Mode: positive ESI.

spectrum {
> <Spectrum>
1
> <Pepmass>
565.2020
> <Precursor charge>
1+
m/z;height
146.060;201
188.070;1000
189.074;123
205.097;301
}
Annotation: No annotation. Elutes at 62 s.

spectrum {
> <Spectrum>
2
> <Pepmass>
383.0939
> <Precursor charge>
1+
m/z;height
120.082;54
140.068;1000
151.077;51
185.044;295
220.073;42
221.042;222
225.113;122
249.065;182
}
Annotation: Unassigned. Elutes at 66 s.

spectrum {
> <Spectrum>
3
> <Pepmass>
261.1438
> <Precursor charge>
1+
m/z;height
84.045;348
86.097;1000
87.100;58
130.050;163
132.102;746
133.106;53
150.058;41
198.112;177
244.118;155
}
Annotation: [M+H]+, C11H20N2O5, CC(C)CC(N=C(O)CCC(N)C(=O)O)C(=O)O, gamma-Glutamylleucine [level 2] No standard was run, so an isomer is possible. Elutes at 67 s.
Peak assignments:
- 84.045 C4H6NO+
- 86.097 C5H12N+
- 130.050 C5H8NO3+
- 132.102 C6H14NO2+
- 198.112 C10H16NO3+
- 244.118 C11H18NO5+

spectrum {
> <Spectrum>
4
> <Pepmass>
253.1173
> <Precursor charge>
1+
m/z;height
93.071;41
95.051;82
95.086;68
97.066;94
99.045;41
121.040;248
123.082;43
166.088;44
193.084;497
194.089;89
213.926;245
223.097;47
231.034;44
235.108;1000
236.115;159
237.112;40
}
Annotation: Unassigned. Elutes at 73 s.

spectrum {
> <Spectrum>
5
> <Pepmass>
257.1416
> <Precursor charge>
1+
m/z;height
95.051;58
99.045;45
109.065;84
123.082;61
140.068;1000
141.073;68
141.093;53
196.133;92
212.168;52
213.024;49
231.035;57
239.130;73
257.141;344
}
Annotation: No confident match or formula. Elutes at 74 s.

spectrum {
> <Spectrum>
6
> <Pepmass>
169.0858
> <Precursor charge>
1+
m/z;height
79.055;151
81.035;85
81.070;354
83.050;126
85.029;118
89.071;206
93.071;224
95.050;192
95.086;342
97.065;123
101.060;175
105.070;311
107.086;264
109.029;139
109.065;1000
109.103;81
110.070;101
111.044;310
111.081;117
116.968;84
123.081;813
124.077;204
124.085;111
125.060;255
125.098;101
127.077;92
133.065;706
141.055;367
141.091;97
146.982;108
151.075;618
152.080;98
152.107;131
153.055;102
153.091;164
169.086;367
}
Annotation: Ion formula C9H13O3+; adduct and structure open. Elutes at 76 s.
Peak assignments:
- 79.055 C6H7+
- 81.070 C6H9+
- 83.050 C5H7O+
- 85.029 C4H5O2+
- 95.050 C6H7O+
- 95.086 C7H11+
- 97.065 C6H9O+
- 101.060 C5H9O2+
- 105.070 C8H9+
- 107.086 C8H11+
- 109.029 C6H5O2+
- 109.065 C7H9O+
- 111.044 C6H7O2+
- 111.081 C7H11O+
- 123.081 C8H11O+
- 125.060 C7H9O2+
- 133.065 C9H9O+
- 141.055 C7H9O3+
- 141.091 C8H13O2+
- 151.075 C9H11O2+
- 153.055 C8H9O3+
- 169.086 C9H13O3+ precursor

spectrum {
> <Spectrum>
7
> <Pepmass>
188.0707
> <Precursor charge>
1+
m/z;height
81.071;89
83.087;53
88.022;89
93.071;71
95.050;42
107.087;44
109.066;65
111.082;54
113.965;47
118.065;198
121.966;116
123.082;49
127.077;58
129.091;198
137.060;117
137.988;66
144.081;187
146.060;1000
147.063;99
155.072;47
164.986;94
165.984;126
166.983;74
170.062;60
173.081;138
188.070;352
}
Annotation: Ion formula C11H10NO2+; adduct and structure open. Elutes at 83 s.
Peak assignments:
- 118.065 C8H8N+
- 144.081 C10H10N+
- 146.060 C9H8NO+
- 188.070 C11H10NO2+ precursor

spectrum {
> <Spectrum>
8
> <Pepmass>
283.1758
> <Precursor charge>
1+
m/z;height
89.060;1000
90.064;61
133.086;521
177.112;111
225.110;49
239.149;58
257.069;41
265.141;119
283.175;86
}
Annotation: [M+H]+ of Hexaethylene glycol (C12H26O7); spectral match. OCCOCCOCCOCCOCCOCCO Stereochemistry is not determined. Elutes at 88 s.
Peak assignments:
- 89.060 C4H9O2+ (*CCOCCO)
- 133.086 C6H13O3+ (*CCOCCOCCO)
- 177.112 C8H17O4+ (*CCOCCOCCOCCO)
- 239.149 C10H23O6+
- 283.175 C12H27O7+ precursor

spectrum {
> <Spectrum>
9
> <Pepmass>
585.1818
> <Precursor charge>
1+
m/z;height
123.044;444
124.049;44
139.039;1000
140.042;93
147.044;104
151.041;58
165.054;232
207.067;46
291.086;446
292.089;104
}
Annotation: Ion formula C26H33O15+; adduct and structure open. Class: Flavonoids. Elutes at 91 s.
Peak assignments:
- 123.044 C7H7O2+
- 139.039 C7H7O3+
- 147.044 C9H7O2+
- 165.054 C9H9O3+
- 291.086 C15H15O6+

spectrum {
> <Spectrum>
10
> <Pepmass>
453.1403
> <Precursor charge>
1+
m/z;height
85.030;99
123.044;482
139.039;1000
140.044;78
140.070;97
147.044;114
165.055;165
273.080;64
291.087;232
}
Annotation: Ion C21H25O11+, likely [M+H]+ of C21H24O11; structure open. Elutes at 91 s.
Peak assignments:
- 123.044 C7H7O2+
- 139.039 C7H7O3+
- 147.044 C9H7O2+
- 165.055 C9H9O3+
- 291.087 C15H15O6+
Possible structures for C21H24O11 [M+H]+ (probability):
- 0.50 Catechin 7-O-glucopyranoside, OCC1OC(Oc2cc(O)c3c(c2)OC(c2ccc(O)c(O)c2)C(O)C3)C(O)C(O)C1O
- 0.17 Catechin-5-O-glucoside, OCC1OC(Oc2cc(O)cc3c2CC(O)C(c2ccc(O)c(O)c2)O3)C(O)C(O)C1O
- 0.07 Catechin 4'-O-glucopyranoside, OCC1OC(Oc2ccc(C3Oc4cc(O)cc(O)c4CC3O)cc2O)C(O)C(O)C1O
- 0.05 Catechin 3'-glucoside, OCC1OC(Oc2cc(C3Oc4cc(O)cc(O)c4CC3O)ccc2O)C(O)C(O)C1O
- 0.21 none of these

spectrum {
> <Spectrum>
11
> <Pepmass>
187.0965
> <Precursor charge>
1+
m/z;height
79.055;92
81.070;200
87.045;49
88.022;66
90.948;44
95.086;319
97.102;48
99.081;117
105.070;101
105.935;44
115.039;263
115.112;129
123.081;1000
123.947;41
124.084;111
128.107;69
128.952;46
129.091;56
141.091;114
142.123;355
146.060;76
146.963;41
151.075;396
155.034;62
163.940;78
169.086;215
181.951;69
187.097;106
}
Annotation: Ion C9H15O4+, likely [M+H]+ of C9H14O4; structure open. Elutes at 95 s.
Peak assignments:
- 79.055 C6H7+
- 81.070 C6H9+
- 87.045 C4H7O2+
- 95.086 C7H11+
- 97.102 C7H13+
- 99.081 C6H11O+
- 105.070 C8H9+
- 115.039 C5H7O3+
- 115.112 C7H15O+
- 123.081 C8H11O+
- 129.091 C7H13O2+
- 141.091 C8H13O2+
- 151.075 C9H11O2+
- 169.086 C9H13O3+
- 187.097 C9H15O4+ precursor

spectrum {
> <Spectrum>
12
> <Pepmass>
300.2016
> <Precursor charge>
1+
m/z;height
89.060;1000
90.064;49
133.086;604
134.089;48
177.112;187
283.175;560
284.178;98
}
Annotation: C12H26O7, seen as [M+NH4]+; assigned to Hexaethylene glycol, OCCOCCOCCOCCOCCOCCO. Elutes at 95 s.
Peak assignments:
- 89.060 C4H9O2+ (*CCOCCO)
- 133.086 C6H13O3+ (*CCOCCOCCO)
- 283.175 C12H27O7+
Possible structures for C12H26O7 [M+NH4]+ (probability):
- 0.94 Hexaethylene glycol, OCCOCCOCCOCCOCCOCCO
- 0.06 none of these

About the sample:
Listed for the study as a whole: Homo sapiens, environmental samples
Acquired on: Orbitrap (Q-Exactive)
Preparation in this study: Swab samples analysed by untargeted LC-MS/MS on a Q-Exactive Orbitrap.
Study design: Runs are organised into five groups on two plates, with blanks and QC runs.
This injection: material: swab
